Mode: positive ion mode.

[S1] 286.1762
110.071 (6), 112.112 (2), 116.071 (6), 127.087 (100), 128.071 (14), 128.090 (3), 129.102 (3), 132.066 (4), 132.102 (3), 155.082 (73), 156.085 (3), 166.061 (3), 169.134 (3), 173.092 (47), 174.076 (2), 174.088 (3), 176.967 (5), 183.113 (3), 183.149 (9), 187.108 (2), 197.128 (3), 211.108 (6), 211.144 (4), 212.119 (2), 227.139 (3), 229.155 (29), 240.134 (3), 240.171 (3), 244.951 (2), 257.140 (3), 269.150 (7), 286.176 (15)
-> C13H24N3O4+; most likely C13H23N3O4 as [M+H]+. No structure assigned. Class: Polypeptides. Confidence 0.95. Observed at 0.9 min.
Annotated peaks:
110.071 = C5H8N3+ (C8H16O4 lost)
116.071 = C5H10NO2+ (C8H14N2O2 lost)
127.087 = C6H11N2O+ (C7H13NO3 lost)
128.071 = C6H10NO2+ (C7H14N2O2 lost)
155.082 = C7H11N2O2+ (C6H13NO2 lost)
173.092 = C7H13N2O3+ (C6H11NO lost)
183.149 = C10H19N2O+ (C3H5NO3 lost)
211.108 = C10H15N2O3+ (C3H9NO lost)
211.144 = C11H19N2O2+ (C2H5NO2 lost)
229.155 = C11H21N2O3+ (C2H3NO lost)
269.150 = C13H21N2O4+ (NH3 lost)
286.176 = C13H24N3O4+ precursor
Possible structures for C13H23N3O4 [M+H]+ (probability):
Gly-Pro-Ile, CCC(C)C(NC(=O)C1CCCN1C(=O)CN)C(=O)O: 20%
Gly-Pro-Leu, CC(C)CC(NC(=O)C1CCCN1C(=O)CN)C(=O)O: 17%
something else: 63%

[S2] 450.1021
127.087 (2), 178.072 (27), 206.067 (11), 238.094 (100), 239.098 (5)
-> The ion is C14H21N5O10P+. Confidence 0.94. Observed at 0.9 min.
Annotated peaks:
178.072 = C7H8N5O+
206.067 = C8H8N5O2+
238.094 = C9H12N5O3+

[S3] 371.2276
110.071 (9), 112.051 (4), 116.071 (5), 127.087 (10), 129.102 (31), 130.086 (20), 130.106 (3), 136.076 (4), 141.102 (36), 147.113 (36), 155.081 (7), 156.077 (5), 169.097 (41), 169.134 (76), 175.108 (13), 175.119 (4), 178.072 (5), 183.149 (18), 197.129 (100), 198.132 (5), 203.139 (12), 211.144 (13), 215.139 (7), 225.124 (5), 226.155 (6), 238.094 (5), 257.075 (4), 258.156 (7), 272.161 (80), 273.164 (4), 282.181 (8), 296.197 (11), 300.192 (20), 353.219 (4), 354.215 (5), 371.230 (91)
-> C17H31N4O5+; most likely C17H30N4O5 as [M+H]+. No structure assigned. Confidence 0.96. Observed at 0.9 min.
Annotated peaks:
110.071 = C5H8N3+
112.051 = C4H6N3O+
116.071 = C5H10NO2+
127.087 = C6H11N2O+
130.086 = C6H12NO2+
141.102 = C7H13N2O+
147.113 = C6H15N2O2+
155.081 = C7H11N2O2+
156.077 = C6H10N3O2+
169.097 = C8H13N2O2+
169.134 = C9H17N2O+
175.108 = C7H15N2O3+ (C10H16N2O2 lost)
175.119 = C6H15N4O2+ (C11H16O3 lost)
183.149 = C10H19N2O+ (C7H12N2O4 lost)
197.129 = C10H17N2O2+ (C7H14N2O3 lost)
203.139 = C9H19N2O3+ (C8H12N2O2 lost)
211.144 = C11H19N2O2+ (C6H12N2O3 lost)
215.139 = C10H19N2O3+ (C7H12N2O2 lost)
225.124 = C11H17N2O3+ (C6H14N2O2 lost)
226.155 = C11H20N3O2+ (C6H11NO3 lost)
272.161 = C12H22N3O4+ (C5H9NO lost)
282.181 = C14H24N3O3+ (C3H7NO2 lost)
296.197 = C15H26N3O3+ (C2H5NO2 lost)
300.192 = C14H26N3O4+ (C3H5NO lost)
371.230 = C17H31N4O5+ precursor

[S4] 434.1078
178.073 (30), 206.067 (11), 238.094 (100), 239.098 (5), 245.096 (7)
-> C14H21N5O9P+; most likely C14H20N5O9P as [M+H]+. No structure assigned. Confidence 0.96. Observed at 1.0 min.
Annotated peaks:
178.073 = C7H8N5O+
206.067 = C8H8N5O2+
238.094 = C9H12N5O3+ (C5H9O6P lost)
Possible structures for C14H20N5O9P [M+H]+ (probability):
COC(=O)C(C)Nc1nc2c(ncn2C2CC(O)C(COP(=O)(O)O)O2)c(=O)[nH]1 (in silico): 20%
something else: 80%

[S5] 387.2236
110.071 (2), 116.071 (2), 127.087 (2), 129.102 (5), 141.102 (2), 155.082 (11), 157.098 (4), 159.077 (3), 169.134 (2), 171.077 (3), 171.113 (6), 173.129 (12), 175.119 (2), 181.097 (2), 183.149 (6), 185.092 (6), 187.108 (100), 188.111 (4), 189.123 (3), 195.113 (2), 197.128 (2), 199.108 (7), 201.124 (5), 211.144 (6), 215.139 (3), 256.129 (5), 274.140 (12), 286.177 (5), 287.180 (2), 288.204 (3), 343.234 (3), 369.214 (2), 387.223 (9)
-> C17H31N4O6+; most likely C17H30N4O6 as [M+H]+. No structure assigned. Confidence 0.98. Observed at 1.1 min.
Annotated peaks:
155.082 = C7H11N2O2+
171.113 = C8H15N2O2+
173.129 = C8H17N2O2+
183.149 = C10H19N2O+
185.092 = C8H13N2O3+
187.108 = C8H15N2O3+
199.108 = C9H15N2O3+ (C8H16N2O3 lost)
201.124 = C9H17N2O3+ (C8H14N2O3 lost)
211.144 = C11H19N2O2+ (C6H12N2O4 lost)
256.129 = C11H18N3O4+ (C6H13NO2 lost)
274.140 = C11H20N3O5+ (C6H11NO lost)
286.177 = C13H24N3O4+ (C4H7NO2 lost)
387.223 = C17H31N4O6+ precursor

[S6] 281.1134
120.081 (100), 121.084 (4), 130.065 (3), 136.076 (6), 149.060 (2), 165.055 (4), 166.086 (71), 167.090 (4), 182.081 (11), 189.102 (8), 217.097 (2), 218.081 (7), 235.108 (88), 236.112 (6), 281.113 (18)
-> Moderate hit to Asp-Phe, NC(CC(=O)O)C(O)=NC(Cc1ccccc1)C(=O)O; C13H16N2O5 as [M+H]+. The formula is firmer than the structure. Observed at 1.1 min.
Annotated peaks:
120.081 = C8H10N+ (C5H7NO5 lost)
130.065 = C9H8N+ (C4H9NO5 lost)
149.060 = C9H9O2+ (C4H8N2O3 lost)
166.086 = C9H12NO2+ (C4H5NO3 lost)
217.097 = C12H13N2O2+ (CH2O2 + H2O lost)
235.108 = C12H15N2O3+ (CH2O2 lost)
281.113 = C13H17N2O5+ precursor

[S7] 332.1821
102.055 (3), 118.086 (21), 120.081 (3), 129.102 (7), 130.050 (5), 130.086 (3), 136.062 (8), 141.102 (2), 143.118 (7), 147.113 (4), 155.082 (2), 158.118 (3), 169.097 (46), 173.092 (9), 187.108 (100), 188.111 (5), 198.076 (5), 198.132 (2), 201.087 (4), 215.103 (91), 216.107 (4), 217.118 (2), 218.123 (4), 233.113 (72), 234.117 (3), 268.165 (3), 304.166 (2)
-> C14H26N3O6+; most likely C14H25N3O6 as [M+H]+. No structure assigned. Confidence 0.98. Observed at 1.1 min.
Annotated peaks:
118.086 = C5H12NO2+
130.050 = C5H8NO3+
143.118 = C7H15N2O+ (C7H11NO5 lost)
169.097 = C8H13N2O2+ (C6H13NO4 lost)
173.092 = C7H13N2O3+ (C7H13NO3 lost)
187.108 = C8H15N2O3+ (C6H11NO3 lost)
198.076 = C9H12NO4+ (C5H14N2O2 lost)
201.087 = C8H13N2O4+ (C6H13NO2 lost)
215.103 = C9H15N2O4+ (C5H11NO2 lost)
233.113 = C9H17N2O5+ (C5H9NO lost)

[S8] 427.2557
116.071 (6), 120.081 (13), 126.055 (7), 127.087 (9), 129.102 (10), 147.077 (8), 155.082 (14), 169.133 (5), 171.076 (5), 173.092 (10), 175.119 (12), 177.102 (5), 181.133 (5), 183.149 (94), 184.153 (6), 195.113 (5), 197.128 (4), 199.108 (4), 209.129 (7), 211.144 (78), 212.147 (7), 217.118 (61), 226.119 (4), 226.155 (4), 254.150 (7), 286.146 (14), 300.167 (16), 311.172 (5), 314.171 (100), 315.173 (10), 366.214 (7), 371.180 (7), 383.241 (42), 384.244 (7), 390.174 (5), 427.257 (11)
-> C20H35N4O6+; most likely C20H34N4O6 as [M+H]+. No structure assigned. Class: Polypeptides. Confidence 0.99. Observed at 1.1 min.
Annotated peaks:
116.071 = C5H10NO2+
120.081 = C8H10N+
126.055 = C6H8NO2+
127.087 = C6H11N2O+
147.077 = C5H11N2O3+
155.082 = C7H11N2O2+
169.133 = C9H17N2O+
171.076 = C7H11N2O3+
173.092 = C7H13N2O3+
175.119 = C6H15N4O2+
177.102 = C10H13N2O+
181.133 = C10H17N2O+
183.149 = C10H19N2O+
195.113 = C10H15N2O2+
199.108 = C9H15N2O3+
209.129 = C11H17N2O2+
211.144 = C11H19N2O2+
217.118 = C9H17N2O4+
226.155 = C11H20N3O2+
254.150 = C12H20N3O3+ (C8H15NO3 lost)
311.172 = C14H23N4O4+ (C6H12O2 lost)
314.171 = C14H24N3O5+ (C6H11NO lost)
383.241 = C19H33N3O5+•
427.257 = C20H35N4O6+ precursor

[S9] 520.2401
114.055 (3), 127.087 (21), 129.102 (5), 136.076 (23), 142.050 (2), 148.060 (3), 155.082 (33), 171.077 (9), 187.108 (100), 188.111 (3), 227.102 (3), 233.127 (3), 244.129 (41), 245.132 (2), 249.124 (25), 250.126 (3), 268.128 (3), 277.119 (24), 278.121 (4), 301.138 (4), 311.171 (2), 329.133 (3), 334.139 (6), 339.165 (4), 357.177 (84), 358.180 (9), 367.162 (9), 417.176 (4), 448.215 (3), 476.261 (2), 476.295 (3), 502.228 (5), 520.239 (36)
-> C24H34N5O8+; most likely C24H33N5O8 as [M+H]+. No structure assigned. Confidence 1.00. Observed at 1.1 min.
Annotated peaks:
127.087 = C6H11N2O+
136.076 = C8H10NO+
155.082 = C7H11N2O2+
171.077 = C7H11N2O3+
187.108 = C8H15N2O3+
244.129 = C10H18N3O4+
249.124 = C13H17N2O3+
277.119 = C14H17N2O4+
334.139 = C16H20N3O5+ (C8H14N2O3 lost)
357.177 = C15H25N4O6+ (C9H9NO2 lost)
367.162 = C16H23N4O6+ (C8H11NO2 lost)
417.176 = C20H25N4O6+ (C4H9NO2 lost)
502.228 = C24H32N5O7+ (H2O lost)
520.239 = C24H34N5O8+ precursor

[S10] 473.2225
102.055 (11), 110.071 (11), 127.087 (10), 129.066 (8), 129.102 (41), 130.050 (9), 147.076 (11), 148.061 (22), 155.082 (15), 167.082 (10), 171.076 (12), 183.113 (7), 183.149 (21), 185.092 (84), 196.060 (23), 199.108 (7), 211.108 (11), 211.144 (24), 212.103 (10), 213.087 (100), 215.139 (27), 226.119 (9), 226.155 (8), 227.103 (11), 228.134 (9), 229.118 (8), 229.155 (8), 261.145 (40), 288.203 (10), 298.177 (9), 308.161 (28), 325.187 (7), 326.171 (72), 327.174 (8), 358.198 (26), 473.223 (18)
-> C20H33N4O9+; most likely C20H32N4O9 as [M+H]+. No structure assigned. Class: Polypeptides. Confidence 0.97. Observed at 1.2 min.
Annotated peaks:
102.055 = C4H8NO2+
110.071 = C5H8N3+
127.087 = C6H11N2O+
129.066 = C5H9N2O2+
130.050 = C5H8NO3+
147.076 = C5H11N2O3+
148.061 = C5H10NO4+
155.082 = C7H11N2O2+
167.082 = C8H11N2O2+
171.076 = C7H11N2O3+
183.113 = C9H15N2O2+
183.149 = C10H19N2O+
185.092 = C8H13N2O3+
196.060 = C9H10NO4+
199.108 = C9H15N2O3+
211.108 = C10H15N2O3+
211.144 = C11H19N2O2+
212.103 = C9H14N3O3+
213.087 = C9H13N2O4+
215.139 = C10H19N2O3+
226.119 = C10H16N3O3+
226.155 = C11H20N3O2+
227.103 = C10H15N2O4+
228.134 = C10H18N3O3+
229.118 = C10H17N2O4+
229.155 = C11H21N2O3+
261.145 = C11H21N2O5+
298.177 = C14H24N3O4+ (C6H9NO5 lost)
308.161 = C15H22N3O4+ (C5H11NO5 lost)
326.171 = C15H24N3O5+ (C5H9NO4 lost)
358.198 = C16H28N3O6+ (C4H5NO3 lost)
473.223 = C20H33N4O9+ precursor

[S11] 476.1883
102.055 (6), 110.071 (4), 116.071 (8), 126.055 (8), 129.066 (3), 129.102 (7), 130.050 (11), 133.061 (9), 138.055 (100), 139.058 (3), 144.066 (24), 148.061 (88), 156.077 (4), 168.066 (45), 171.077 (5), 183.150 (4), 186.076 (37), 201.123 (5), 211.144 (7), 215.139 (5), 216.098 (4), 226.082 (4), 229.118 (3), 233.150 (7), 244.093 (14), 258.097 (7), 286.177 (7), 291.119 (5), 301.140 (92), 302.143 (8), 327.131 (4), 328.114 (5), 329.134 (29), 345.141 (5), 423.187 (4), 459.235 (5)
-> Formula C19H29N3O11, ion [M+H]+. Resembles (anNAM)-Ae (O=C(NC(C)C(=O)NC(CCC(=O)O)C(=O)O)C(C)OC1C(O)C2COC(O2)C1NC(C)=O) but not peak for peak; possibly an isomer. Observed at 1.2 min.
Annotated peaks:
102.055 = C4H8NO2+
116.071 = C5H10NO2+
126.055 = C6H8NO2+
130.050 = C5H8NO3+
138.055 = C7H8NO2+
144.066 = C6H10NO3+
148.061 = C5H10NO4+
168.066 = C8H10NO3+
186.076 = C8H12NO4+
258.097 = C11H16NO6+
301.140 = C13H21N2O6+ (C6H9NO5 lost)
329.134 = C14H21N2O7+ (C5H9NO4 lost)

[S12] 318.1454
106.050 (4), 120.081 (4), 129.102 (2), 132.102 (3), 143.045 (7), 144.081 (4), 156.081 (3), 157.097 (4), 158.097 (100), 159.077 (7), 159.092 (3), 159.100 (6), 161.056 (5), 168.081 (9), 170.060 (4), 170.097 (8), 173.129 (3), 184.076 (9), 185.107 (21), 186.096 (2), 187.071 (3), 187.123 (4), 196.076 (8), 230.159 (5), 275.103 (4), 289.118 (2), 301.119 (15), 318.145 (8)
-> C16H20N3O4+; most likely C16H19N3O4 as [M+H]+. No structure assigned. Class: Harmala alkaloids. Confidence 0.99. Observed at 1.2 min.
Annotated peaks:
106.050 = C3H8NO3+
143.045 = C5H7N2O3+ (C11H13NO lost)
144.081 = C10H10N+ (C6H10N2O4 lost)
157.097 = C7H13N2O2+ (C9H7NO2 lost)
158.097 = C11H12N+ (C5H8N2O4 lost)
159.077 = C6H11N2O3+ (C10H9NO lost)
161.056 = C5H9N2O4+ (C11H11N lost)
168.081 = C12H10N+ (C4H10N2O4 lost)
170.097 = C12H12N+ (C4H8N2O4 lost)
184.076 = C12H10NO+ (C4H10N2O3 lost)
185.107 = C12H13N2+ (C4H7NO4 lost)
196.076 = C13H10NO+ (C3H10N2O3 lost)
275.103 = C14H15N2O4+ (C2H5N lost)
301.119 = C16H17N2O4+ (NH3 lost)
318.145 = C16H20N3O4+ precursor
Possible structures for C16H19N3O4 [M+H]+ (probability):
CC1NC(C(=O)NC(CO)C(=O)O)Cc2c1[nH]c1ccccc21 (in silico): 14%
something else: 86%

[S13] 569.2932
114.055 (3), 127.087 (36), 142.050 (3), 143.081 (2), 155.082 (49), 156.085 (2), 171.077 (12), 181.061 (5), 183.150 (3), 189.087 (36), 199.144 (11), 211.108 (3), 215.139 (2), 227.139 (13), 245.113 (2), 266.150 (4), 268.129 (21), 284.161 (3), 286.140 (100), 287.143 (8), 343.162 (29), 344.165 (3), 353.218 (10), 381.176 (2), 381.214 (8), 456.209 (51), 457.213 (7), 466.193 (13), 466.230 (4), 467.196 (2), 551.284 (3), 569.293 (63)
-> C25H41N6O9+; most likely C25H40N6O9 as [M+H]+. No structure assigned. Confidence 0.97. Observed at 1.3 min.
Annotated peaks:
127.087 = C6H11N2O+
155.082 = C7H11N2O2+
171.077 = C7H11N2O3+
181.061 = C8H9N2O3+
189.087 = C7H13N2O4+
199.144 = C10H19N2O2+
227.139 = C11H19N2O3+
268.129 = C12H18N3O4+
286.140 = C12H20N3O5+
343.162 = C14H23N4O6+
456.209 = C19H30N5O8+ (C6H11NO lost)
466.193 = C20H28N5O8+ (C5H13NO lost)
466.230 = C21H32N5O7+ (C4H9NO2 lost)
569.293 = C25H41N6O9+ precursor

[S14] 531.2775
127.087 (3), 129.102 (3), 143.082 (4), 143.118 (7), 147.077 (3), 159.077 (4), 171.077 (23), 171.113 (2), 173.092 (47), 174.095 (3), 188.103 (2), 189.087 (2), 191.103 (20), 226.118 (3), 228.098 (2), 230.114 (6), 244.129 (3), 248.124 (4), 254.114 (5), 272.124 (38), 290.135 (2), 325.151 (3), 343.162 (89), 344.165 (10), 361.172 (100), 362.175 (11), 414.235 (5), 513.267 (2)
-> C22H39N6O9+; most likely C22H38N6O9 as [M+H]+. No structure assigned. Confidence 0.91. Observed at 1.3 min.
Annotated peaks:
143.118 = C7H15N2O+
171.077 = C7H11N2O3+
173.092 = C7H13N2O3+
191.103 = C7H15N2O4+
230.114 = C9H16N3O4+
248.124 = C9H18N3O5+
254.114 = C11H16N3O4+
272.124 = C11H18N3O5+
343.162 = C14H23N4O6+ (C8H16N2O3 lost)
361.172 = C14H25N4O7+ (C8H14N2O2 lost)
414.235 = C18H32N5O6+ (C4H7NO3 lost)

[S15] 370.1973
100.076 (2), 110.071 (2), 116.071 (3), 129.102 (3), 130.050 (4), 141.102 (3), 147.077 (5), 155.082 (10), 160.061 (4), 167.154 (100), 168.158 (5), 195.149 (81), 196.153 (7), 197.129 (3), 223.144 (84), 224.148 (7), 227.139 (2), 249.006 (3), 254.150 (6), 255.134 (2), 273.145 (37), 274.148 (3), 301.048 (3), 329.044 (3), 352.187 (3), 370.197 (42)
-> C17H28N3O6+; most likely C17H27N3O6 as [M+H]+. No structure assigned. Confidence 0.89. Observed at 1.4 min.
Annotated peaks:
147.077 = C5H11N2O3+
155.082 = C7H11N2O2+
167.154 = C10H19N2+
195.149 = C11H19N2O+ (C6H9NO5 lost)
223.144 = C12H19N2O2+ (C5H9NO4 lost)
254.150 = C12H20N3O3+ (C5H8O3 lost)
273.145 = C12H21N2O5+ (C5H7NO lost)
370.197 = C17H28N3O6+ precursor

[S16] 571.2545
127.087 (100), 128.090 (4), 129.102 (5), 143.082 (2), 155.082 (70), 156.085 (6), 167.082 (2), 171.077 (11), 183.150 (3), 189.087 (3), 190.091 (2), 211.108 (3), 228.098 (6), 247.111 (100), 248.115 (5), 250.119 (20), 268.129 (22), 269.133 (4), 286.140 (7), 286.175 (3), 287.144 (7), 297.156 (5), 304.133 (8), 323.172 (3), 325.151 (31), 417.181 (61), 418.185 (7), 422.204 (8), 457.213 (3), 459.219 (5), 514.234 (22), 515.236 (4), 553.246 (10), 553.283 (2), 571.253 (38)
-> C24H39N6O8S+; most likely C24H38N6O8S as [M+H]+. No structure assigned. Class: Polypeptides. Confidence 0.99. Observed at 1.4 min.
Annotated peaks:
127.087 = C6H11N2O+
155.082 = C7H11N2O2+
171.077 = C7H11N2O3+
228.098 = C9H14N3O4+
250.119 = C12H16N3O3+
268.129 = C12H18N3O4+
286.140 = C12H20N3O5+
297.156 = C13H21N4O4+
325.151 = C14H21N4O5+
417.181 = C17H29N4O6S+ (C7H10N2O2 lost)
422.204 = C19H28N5O6+ (C5H11NO2S lost)
514.234 = C22H36N5O7S+ (C2H3NO lost)
553.246 = C24H37N6O7S+ (H2O lost)
571.253 = C24H39N6O8S+ precursor
Possible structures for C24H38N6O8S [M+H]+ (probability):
CSCCC(NC(=O)C1CCCN1C(=O)CNC(=O)C1CC(O)CN1C(=O)C1CCCN1C(=O)CN)C(=O)O (in silico): 12%
something else: 88%

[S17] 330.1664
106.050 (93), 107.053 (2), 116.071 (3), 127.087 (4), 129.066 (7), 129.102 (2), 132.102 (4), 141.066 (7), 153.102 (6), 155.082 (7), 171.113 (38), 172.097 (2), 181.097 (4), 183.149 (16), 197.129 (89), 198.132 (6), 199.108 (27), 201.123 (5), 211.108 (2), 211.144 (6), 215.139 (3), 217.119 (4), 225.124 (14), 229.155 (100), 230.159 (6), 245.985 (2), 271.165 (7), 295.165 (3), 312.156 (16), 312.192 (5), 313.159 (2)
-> C14H24N3O6+; most likely C14H23N3O6 as [M+H]+. No structure assigned. Confidence 0.86. Observed at 1.4 min.
Annotated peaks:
106.050 = C3H8NO3+
129.066 = C5H9N2O2+
132.102 = C6H14NO2+ (C8H10N2O4 lost)
141.066 = C6H9N2O2+ (C8H15NO4 lost)
153.102 = C8H13N2O+ (C6H11NO5 lost)
155.082 = C7H11N2O2+ (C7H13NO4 lost)
171.113 = C8H15N2O2+ (C6H9NO4 lost)
183.149 = C10H19N2O+ (C4H5NO5 lost)
197.129 = C10H17N2O2+ (C4H7NO4 lost)
199.108 = C9H15N2O3+ (C5H9NO3 lost)
201.123 = C9H17N2O3+ (C5H7NO3 lost)
211.144 = C11H19N2O2+ (C3H5NO4 lost)
225.124 = C11H17N2O3+ (C3H7NO3 lost)
229.155 = C11H21N2O3+ (C3H3NO3 lost)
271.165 = C13H23N2O4+ (CHNO2 lost)
312.156 = C14H22N3O5+ (H2O lost)

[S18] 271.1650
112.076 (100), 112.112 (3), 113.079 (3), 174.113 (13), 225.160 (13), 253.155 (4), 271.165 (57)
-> C13H23N2O4+; most likely C13H22N2O4 as [M+H]+. No structure assigned. Confidence 0.98. Observed at 1.4 min.
Annotated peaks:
112.076 = C6H10NO+ (C7H13NO3 lost)
174.113 = C8H16NO3+ (C5H7NO lost)
225.160 = C12H21N2O2+ (CH2O2 lost)
271.165 = C13H23N2O4+ precursor

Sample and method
Species: Pseudomonas sp. GM24
Mass spectrometer: Q Exactive
Study design: Bacterial isolates from Populus trees were each grown in R2A medium, and their culture supernatants were profiled by LC-MS/MS. The study surveys the metabolite output of 153 isolates, with culture medium blanks as controls.
Sample: extract: methanol-water (1:1); material: culture supernatant; medium: R2A; strain: Pseudomonas sp. GM24; method: C18 reverse phase, positive mode, Q Exactive
Project: Populus trees 153 microbial isolates
